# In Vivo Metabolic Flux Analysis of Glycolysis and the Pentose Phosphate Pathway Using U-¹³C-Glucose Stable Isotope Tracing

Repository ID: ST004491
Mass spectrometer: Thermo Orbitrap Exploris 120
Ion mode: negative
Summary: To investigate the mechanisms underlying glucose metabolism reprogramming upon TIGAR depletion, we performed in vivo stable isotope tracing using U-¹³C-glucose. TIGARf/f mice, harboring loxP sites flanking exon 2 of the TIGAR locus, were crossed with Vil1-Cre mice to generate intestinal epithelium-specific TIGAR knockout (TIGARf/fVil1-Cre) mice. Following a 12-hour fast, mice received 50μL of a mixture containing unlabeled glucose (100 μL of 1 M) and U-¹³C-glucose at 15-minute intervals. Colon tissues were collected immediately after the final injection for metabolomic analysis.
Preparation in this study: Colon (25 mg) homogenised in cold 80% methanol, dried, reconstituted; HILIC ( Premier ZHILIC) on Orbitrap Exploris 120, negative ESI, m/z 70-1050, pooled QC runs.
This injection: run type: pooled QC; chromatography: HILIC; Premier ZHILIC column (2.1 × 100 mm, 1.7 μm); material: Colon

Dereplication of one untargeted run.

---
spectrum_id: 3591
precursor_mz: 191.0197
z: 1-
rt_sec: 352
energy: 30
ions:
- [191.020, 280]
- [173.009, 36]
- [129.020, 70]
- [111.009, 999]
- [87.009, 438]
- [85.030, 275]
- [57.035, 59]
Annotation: Neutral formula C6H8O7 ([M-H]-); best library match Citric acid, SMILES O=C(O)CC(O)(CC(=O)O)C(=O)O. Class: Organic acids and derivatives / Carboxylic acids and derivatives.
Fragment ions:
  191.020 precursor
  173.009 C6H5O6- loss of H2O
  129.020 C5H5O4- loss of CH2O3
  111.009 C5H3O3- loss of CH4O4
  87.009 C3H3O3-
  85.030 C4H5O2-
  57.035 C3H5O-

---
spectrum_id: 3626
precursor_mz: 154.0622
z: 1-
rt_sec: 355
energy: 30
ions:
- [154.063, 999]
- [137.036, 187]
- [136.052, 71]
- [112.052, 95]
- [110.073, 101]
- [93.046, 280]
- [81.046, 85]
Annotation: [M-H]- of histidine (C6H9N3O2); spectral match. NC(Cc1cnc[nH]1)C(=O)O. Class: Organic acids and derivatives / Carboxylic acids and derivatives.
Fragment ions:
  154.063 precursor
  137.036 C6H5N2O2- loss of NH3
  136.052 C6H6N3O- loss of H2O
  110.073 C5H8N3- loss of CO2
  93.046 C5H5N2- loss of CH3NO2
  81.046 C4H5N2- loss of C2H3NO2

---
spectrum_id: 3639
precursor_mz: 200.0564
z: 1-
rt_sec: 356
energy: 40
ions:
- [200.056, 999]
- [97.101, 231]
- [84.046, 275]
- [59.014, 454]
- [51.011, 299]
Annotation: Ion formula C8H10NO5-; adduct and structure open.
Fragment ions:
  200.056 precursor
  84.046 C4H6NO-
  59.014 C2H3O2-
  51.011 C3HN-•

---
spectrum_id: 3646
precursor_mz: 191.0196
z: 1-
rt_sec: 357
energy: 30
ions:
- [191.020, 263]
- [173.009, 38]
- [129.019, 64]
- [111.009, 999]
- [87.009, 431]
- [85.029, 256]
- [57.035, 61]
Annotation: Neutral formula C6H8O7 ([M-H]-); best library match Citric acid, SMILES O=C(O)CC(O)(CC(=O)O)C(=O)O. (Carboxylic acids and derivatives).
Fragment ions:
  191.020 precursor
  173.009 C6H5O6- loss of H2O
  129.019 C5H5O4- loss of CH2O3
  111.009 C5H3O3- loss of CH4O4
  87.009 C3H3O3-
  85.029 C4H5O2-
  57.035 C3H5O-

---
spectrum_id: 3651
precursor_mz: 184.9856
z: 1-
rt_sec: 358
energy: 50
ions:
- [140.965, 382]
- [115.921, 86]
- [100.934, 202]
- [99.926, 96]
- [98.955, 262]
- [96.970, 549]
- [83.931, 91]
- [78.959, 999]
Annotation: Likely formula C3H7O7P ([M-H]-, ion C3H6O7P-).
Ranked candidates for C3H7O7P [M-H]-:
  3-phosphoglyceric acid, O=C(O)C(O)COP(=O)(O)O 0.30
  2-phosphoglyceric acid, O=C(O)C(CO)OP(=O)(O)O 0.20
  phosphono 2,3-dihydroxypropanoate, O=C(OP(=O)(O)O)C(O)CO 0.07
  none of these 0.43
Fragment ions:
  96.970 H2O4P- loss of C3H4O3
  78.959 O3P-

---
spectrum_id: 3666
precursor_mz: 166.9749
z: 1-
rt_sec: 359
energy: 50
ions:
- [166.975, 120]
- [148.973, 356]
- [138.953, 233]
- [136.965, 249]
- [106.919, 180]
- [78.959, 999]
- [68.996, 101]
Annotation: Likely formula C3H5O6P ([M-H]-, ion C3H4O6P-).
Ranked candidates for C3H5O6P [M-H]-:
  Phosphoenolpyruvate, C=C(OP(=O)(O)O)C(=O)O 0.23
  phosphono 2-oxopropanoate, CC(=O)C(=O)OP(=O)(O)O 0.05
  phosphono prop-2-eneperoxoate, C=CC(=O)OOP(=O)(O)O 0.04
  none of these 0.68
Fragment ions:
  166.975 precursor
  136.965 C2H2O5P- loss of CH2O
  78.959 O3P- loss of C3H4O3

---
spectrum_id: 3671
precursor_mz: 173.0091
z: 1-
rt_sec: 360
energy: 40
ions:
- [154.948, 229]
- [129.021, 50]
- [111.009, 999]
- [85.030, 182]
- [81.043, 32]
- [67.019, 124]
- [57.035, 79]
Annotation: Ion formula C6H5O6-; adduct and structure open. Likely class: Carboxylic acids and derivatives.
Fragment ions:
  111.009 C5H3O3- loss of CH2O3
  85.030 C4H5O2- loss of C2O4
  67.019 C4H3O-
  57.035 C3H5O-

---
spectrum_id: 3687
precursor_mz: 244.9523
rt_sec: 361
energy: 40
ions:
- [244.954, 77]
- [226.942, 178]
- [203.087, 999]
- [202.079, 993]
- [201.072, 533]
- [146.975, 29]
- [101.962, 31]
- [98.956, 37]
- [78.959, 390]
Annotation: Unknown.

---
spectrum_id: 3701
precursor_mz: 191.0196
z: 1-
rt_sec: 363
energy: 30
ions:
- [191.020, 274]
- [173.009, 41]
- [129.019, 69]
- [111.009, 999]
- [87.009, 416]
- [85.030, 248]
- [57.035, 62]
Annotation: Citric acid, C6H8O7, [M-H]-, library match (level 2). SMILES C(=O)(O)CC(O)(CC(=O)O)C(=O)O. Belongs to Carboxylic acids and derivatives.
Fragment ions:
  191.020 precursor
  173.009 C6H5O6- loss of H2O
  129.019 C5H5O4- loss of CH2O3
  111.009 C5H3O3- loss of CH4O4
  87.009 C3H3O3-
  85.030 C4H5O2-
  57.035 C3H5O-

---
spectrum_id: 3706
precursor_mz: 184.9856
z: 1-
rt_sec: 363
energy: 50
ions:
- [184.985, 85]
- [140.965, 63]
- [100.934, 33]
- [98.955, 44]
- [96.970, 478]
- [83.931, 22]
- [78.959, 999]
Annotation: Ion formula C3H6O7P-; adduct and structure open.
Fragment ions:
  184.985 precursor
  96.970 H2O4P- loss of C3H4O3
  78.959 O3P-

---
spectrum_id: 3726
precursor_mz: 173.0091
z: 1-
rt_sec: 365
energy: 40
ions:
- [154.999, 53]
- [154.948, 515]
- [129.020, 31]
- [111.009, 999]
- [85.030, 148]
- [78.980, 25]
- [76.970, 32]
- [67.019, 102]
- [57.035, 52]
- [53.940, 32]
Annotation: Likely formula C6H6O6 ([M-H]-, ion C6H5O6-). Likely class: Carboxylic acids and derivatives.
Ranked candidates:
  Aconitic acid, O=C(O)C=C(CC(=O)O)C(=O)O as [M-H]- 0.30
  Citric acid, O=C(O)CC(O)(CC(=O)O)C(=O)O as [M-H-H2O]- 0.06
  4-hydroxy-2,6-dioxooxane-4-carboxylic acid, O=C1CC(O)(C(=O)O)CC(=O)O1 as [M-H]- (in silico) 0.04
  3,4-dihydroxyhexa-2,4-dienedioic acid, O=C(O)C=C(O)C(O)=CC(=O)O as [M-H]- 0.04
  5-oxooxolane-2,3-dicarboxylic acid, O=C1CC(C(=O)O)C(C(=O)O)O1 as [M-H]- 0.04
  none of these 0.52
Fragment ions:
  111.009 C5H3O3- loss of CH2O3
  85.030 C4H5O2- loss of C2O4
  67.019 C4H3O-
  57.035 C3H5O-

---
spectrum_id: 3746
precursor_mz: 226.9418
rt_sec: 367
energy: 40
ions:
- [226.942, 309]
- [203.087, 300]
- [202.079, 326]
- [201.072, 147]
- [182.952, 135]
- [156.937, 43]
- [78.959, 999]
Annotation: Not annotated.

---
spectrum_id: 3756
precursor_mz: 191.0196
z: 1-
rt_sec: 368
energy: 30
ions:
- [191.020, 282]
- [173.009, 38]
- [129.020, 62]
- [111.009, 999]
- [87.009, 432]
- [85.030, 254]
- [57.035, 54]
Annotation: Citric acid, C6H8O7, [M-H]-, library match (level 2). SMILES O=C(O)CC(O)(CC(=O)O)C(=O)O. Compound class: Carboxylic acids and derivatives.
Fragment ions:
  191.020 precursor
  173.009 C6H5O6- loss of H2O
  129.020 C5H5O4- loss of CH2O3
  111.009 C5H3O3- loss of CH4O4
  87.009 C3H3O3-
  85.030 C4H5O2-
  57.035 C3H5O-

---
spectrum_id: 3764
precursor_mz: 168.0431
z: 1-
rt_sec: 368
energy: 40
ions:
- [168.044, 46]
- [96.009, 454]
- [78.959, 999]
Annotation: Likely formula C4H12NO4P ([M-H]-, ion C4H11NO4P-).
Ranked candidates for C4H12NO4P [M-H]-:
  Demanyl phosphate, CN(C)CCOP(=O)(O)O 0.37
  (2-amino-2-methylpropyl) dihydrogen phosphate, CC(C)(N)COP(=O)(O)O 0.03
  2-aminoethyl ethyl hydrogen phosphate, CCOP(=O)(O)OCCN (in silico) 0.03
  none of these 0.57
Fragment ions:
  168.044 precursor
  78.959 O3P- loss of C4H11NO

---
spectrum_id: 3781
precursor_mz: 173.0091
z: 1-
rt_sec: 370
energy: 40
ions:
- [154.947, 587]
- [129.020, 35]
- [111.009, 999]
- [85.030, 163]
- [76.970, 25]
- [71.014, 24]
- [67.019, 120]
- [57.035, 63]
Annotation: Likely formula C6H6O6 ([M-H]-, ion C6H5O6-). Likely class: Carboxylic acids and derivatives.
Ranked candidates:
  Aconitic acid, O=C(O)C=C(CC(=O)O)C(=O)O as [M-H]- 0.30
  Citric acid, O=C(O)CC(O)(CC(=O)O)C(=O)O as [M-H-H2O]- 0.06
  4-hydroxy-2,6-dioxooxane-4-carboxylic acid, O=C1CC(O)(C(=O)O)CC(=O)O1 as [M-H]- (in silico) 0.04
  3,4-dihydroxyhexa-2,4-dienedioic acid, O=C(O)C=C(O)C(O)=CC(=O)O as [M-H]- 0.04
  5-oxooxolane-2,3-dicarboxylic acid, O=C1CC(C(=O)O)C(C(=O)O)O1 as [M-H]- 0.04
  none of these 0.52
Fragment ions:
  111.009 C5H3O3- loss of CH2O3
  85.030 C4H5O2- loss of C2O4
  67.019 C4H3O-
  57.035 C3H5O-

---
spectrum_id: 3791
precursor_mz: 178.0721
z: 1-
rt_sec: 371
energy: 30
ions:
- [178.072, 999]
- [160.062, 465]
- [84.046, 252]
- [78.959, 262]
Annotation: Ion formula C6H12NO5-; adduct and structure open.
Ranked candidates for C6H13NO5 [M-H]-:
  Tricine, O=C(O)CNC(CO)(CO)CO 0.17
  NC(C(=O)O)C(O)C(O)CCO (in silico) 0.03
  none of these 0.80
Fragment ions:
  178.072 precursor
  160.062 C6H10NO4- loss of H2O
  84.046 C4H6NO- loss of C2H6O4

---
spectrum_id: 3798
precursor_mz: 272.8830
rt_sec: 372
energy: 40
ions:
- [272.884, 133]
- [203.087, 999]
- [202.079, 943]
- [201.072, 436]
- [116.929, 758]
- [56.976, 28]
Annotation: Unknown.

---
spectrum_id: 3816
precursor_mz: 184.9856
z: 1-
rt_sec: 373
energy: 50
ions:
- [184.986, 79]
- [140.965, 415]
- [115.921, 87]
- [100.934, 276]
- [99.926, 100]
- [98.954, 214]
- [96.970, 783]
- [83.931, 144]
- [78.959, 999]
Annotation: Likely formula C3H7O7P ([M-H]-, ion C3H6O7P-).
Ranked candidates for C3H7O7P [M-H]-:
  3-phosphoglyceric acid, O=C(O)C(O)COP(=O)(O)O 0.30
  2-phosphoglyceric acid, O=C(O)C(CO)OP(=O)(O)O 0.20
  phosphono 2,3-dihydroxypropanoate, O=C(OP(=O)(O)O)C(O)CO 0.07
  none of these 0.43
Fragment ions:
  184.986 precursor
  96.970 H2O4P- loss of C3H4O3
  78.959 O3P-

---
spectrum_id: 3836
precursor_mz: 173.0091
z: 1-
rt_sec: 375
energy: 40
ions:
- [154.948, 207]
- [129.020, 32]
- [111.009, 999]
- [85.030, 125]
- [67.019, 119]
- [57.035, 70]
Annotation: Ion formula C6H5O6-; adduct and structure open. Likely class: Carboxylic acids and derivatives.
Fragment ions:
  111.009 C5H3O3- loss of CH2O3
  85.030 C4H5O2- loss of C2O4
  67.019 C4H3O-
  57.035 C3H5O-

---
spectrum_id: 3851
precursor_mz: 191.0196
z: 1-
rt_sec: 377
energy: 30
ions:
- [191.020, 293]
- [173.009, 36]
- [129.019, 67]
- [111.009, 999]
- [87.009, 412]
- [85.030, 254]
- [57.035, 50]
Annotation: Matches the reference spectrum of Citric acid. Formula C6H8O7, ion [M-H]-, structure O=C(O)CC(O)(CC(=O)O)C(=O)O. Class: Carboxylic acids and derivatives.
Fragment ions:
  191.020 precursor
  173.009 C6H5O6- loss of H2O
  129.019 C5H5O4- loss of CH2O3
  111.009 C5H3O3- loss of CH4O4
  87.009 C3H3O3-
  85.030 C4H5O2-
  57.035 C3H5O-

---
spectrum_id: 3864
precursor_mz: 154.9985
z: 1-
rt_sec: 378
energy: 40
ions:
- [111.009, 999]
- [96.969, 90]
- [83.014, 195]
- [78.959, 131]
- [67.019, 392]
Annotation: Likely formula C6H4O5 ([M-H]-, ion C6H3O5-).
Ranked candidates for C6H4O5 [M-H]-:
  2,5-Furandicarboxylic acid, O=C(O)c1ccc(C(=O)O)o1 0.36
  2-hydroxy-6-oxopyran-4-carboxylic acid, O=C(O)c1cc(O)oc(=O)c1 0.21
  2,6-dioxo-3H-pyran-3-carboxylic acid, O=C1C=CC(C(=O)O)C(=O)O1 0.07
  2-(2,5-dioxofuran-3-yl)acetic acid, O=C(O)CC1=CC(=O)OC1=O 0.07
  none of these 0.29
Fragment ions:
  111.009 C5H3O3- loss of CO2
  83.014 C4H3O2- loss of C2O3
  67.019 C4H3O- loss of C2O4

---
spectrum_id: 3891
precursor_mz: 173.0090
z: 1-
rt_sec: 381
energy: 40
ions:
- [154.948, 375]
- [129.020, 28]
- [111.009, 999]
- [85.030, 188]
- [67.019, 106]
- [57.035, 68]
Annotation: Likely formula C6H6O6 ([M-H]-, ion C6H5O6-). Likely class: Carboxylic acids and derivatives.
Ranked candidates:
  Aconitic acid, O=C(O)C=C(CC(=O)O)C(=O)O as [M-H]- 0.30
  Citric acid, O=C(O)CC(O)(CC(=O)O)C(=O)O as [M-H-H2O]- 0.06
  4-hydroxy-2,6-dioxooxane-4-carboxylic acid, O=C1CC(O)(C(=O)O)CC(=O)O1 as [M-H]- (in silico) 0.04
  3,4-dihydroxyhexa-2,4-dienedioic acid, O=C(O)C=C(O)C(O)=CC(=O)O as [M-H]- 0.04
  5-oxooxolane-2,3-dicarboxylic acid, O=C1CC(C(=O)O)C(C(=O)O)O1 as [M-H]- 0.04
  none of these 0.52
Fragment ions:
  111.009 C5H3O3- loss of CH2O3
  85.030 C4H5O2- loss of C2O4
  67.019 C4H3O-
  57.035 C3H5O-

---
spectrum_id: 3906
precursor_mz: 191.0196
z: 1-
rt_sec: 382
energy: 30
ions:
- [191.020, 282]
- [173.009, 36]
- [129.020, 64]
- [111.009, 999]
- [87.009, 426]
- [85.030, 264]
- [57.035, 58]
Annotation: Neutral formula C6H8O7 ([M-H]-); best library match Citric acid, SMILES O=C(O)CC(O)(CC(=O)O)C(=O)O. Class: Carboxylic acids and derivatives.
Fragment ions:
  191.020 precursor
  173.009 C6H5O6- loss of H2O
  129.020 C5H5O4- loss of CH2O3
  111.009 C5H3O3- loss of CH4O4
  87.009 C3H3O3-
  85.030 C4H5O2-
  57.035 C3H5O-

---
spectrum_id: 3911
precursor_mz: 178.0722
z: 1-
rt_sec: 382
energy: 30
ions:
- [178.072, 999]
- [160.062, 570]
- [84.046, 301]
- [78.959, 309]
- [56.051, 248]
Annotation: Ion formula C6H12NO5-; adduct and structure open.
Ranked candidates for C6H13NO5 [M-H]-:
  Tricine, O=C(O)CNC(CO)(CO)CO 0.17
  NC(C(=O)O)C(O)C(O)CCO (in silico) 0.03
  none of these 0.80
Fragment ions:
  178.072 precursor
  160.062 C6H10NO4- loss of H2O
  84.046 C4H6NO- loss of C2H6O4
  56.051 C3H6N-

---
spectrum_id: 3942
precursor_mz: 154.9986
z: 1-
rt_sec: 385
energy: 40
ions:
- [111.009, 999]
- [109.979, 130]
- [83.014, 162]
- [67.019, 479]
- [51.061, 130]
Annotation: Likely formula C6H4O5 ([M-H]-, ion C6H3O5-).
Ranked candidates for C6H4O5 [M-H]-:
  2,5-Furandicarboxylic acid, O=C(O)c1ccc(C(=O)O)o1 0.35
  2-hydroxy-6-oxopyran-4-carboxylic acid, O=C(O)c1cc(O)oc(=O)c1 0.21
  2,6-dioxo-3H-pyran-3-carboxylic acid, O=C1C=CC(C(=O)O)C(=O)O1 0.07
  2-(2,5-dioxofuran-3-yl)acetic acid, O=C(O)CC1=CC(=O)OC1=O 0.07
  none of these 0.30
Fragment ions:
  111.009 C5H3O3- loss of CO2
  83.014 C4H3O2- loss of C2O3
  67.019 C4H3O- loss of C2O4
